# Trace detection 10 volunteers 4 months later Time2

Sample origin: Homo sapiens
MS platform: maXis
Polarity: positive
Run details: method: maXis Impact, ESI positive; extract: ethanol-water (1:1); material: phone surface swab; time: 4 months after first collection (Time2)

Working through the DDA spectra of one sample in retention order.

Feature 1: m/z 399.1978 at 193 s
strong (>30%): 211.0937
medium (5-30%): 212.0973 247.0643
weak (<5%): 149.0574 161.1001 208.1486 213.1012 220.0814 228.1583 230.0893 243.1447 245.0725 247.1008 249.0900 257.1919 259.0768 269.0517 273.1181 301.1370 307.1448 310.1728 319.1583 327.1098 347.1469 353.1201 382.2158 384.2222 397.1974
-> Ion formula C18H32NaO8+; adduct and structure open. Another ion of the same compound would help confirm this.

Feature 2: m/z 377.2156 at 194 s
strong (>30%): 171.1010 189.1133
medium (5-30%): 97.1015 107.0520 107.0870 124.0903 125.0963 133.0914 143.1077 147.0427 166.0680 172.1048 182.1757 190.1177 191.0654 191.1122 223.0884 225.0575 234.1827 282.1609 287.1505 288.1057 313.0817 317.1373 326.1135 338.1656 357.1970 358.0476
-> Main product ions: 189.1133 C9H17O4+, 171.1010 C9H15O3+. Ion formula C18H33O8+; adduct and structure open.

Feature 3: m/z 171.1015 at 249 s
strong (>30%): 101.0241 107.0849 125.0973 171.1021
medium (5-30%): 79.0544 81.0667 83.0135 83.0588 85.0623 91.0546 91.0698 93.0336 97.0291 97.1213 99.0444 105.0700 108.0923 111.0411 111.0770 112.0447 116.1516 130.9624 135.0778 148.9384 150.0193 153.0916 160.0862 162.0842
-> Peaks explained: 125.0973 C8H13O+, 107.0849 C8H11+, 101.0241 C4H5O3+. Ion formula C9H15O3+; adduct and structure open.

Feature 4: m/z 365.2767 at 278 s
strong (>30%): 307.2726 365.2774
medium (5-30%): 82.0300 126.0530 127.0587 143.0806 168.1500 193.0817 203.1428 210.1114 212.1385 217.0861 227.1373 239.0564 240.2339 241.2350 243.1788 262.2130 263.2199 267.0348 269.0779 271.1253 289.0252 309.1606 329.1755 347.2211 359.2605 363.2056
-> Fragments: 262.2130 C15H29NNaO+, 240.2339 C15H30NO+. [M+Na]+ of C19H38N2O3: Lauramidopropyl betaine, CCCCCCCCCCCC(=O)NCCC[N+](C)(C)CC(=O)[O-], or an isomer much like it.
Structure candidates for C19H38N2O3 [M+Na]+, most likely first: Lauramidopropyl betaine, CCCCCCCCCCCC(=O)NCCC[N+](C)(C)CC(=O)[O-] (1.00); other (0.00)

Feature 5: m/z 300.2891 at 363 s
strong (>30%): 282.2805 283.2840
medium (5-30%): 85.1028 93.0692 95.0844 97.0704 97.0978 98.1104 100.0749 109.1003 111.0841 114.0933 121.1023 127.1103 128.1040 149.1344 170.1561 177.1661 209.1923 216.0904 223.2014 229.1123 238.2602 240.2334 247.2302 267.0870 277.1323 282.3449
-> Peaks explained: 282.2805 C18H36NO+, 100.0749 C5H10NO+, 85.1028 C6H13+. Ion formula C18H38NO2+; adduct and structure open.

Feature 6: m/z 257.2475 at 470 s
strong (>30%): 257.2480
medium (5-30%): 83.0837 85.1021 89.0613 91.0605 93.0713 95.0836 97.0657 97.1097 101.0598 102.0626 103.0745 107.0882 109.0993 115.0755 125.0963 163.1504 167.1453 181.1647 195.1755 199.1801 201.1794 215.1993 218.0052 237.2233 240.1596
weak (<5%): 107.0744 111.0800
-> Fragment formulas: 103.0745 C5H11O2+, 83.0837 C6H11+. Ion formula C16H33O2+; adduct and structure open.
Structure candidates for C16H32O2 [M+H]+, most likely first: Methyl pentadecanoate, CCCCCCCCCCCCCCC(=O)OC (0.10); Palmitic acid, CCCCCCCCCCCCCCCC(=O)O (0.04); other (0.86)

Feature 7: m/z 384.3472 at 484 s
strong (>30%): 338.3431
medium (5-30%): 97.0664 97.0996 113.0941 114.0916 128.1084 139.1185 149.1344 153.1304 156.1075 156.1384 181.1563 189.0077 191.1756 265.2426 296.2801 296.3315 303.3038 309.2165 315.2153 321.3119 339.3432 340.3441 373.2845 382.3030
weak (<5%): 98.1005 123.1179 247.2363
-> Fragment formulas: 338.3431 C22H44NO+, 303.3038 C22H39+, 114.0916 C6H12NO+. Ion formula C23H46NO3+; adduct and structure open.
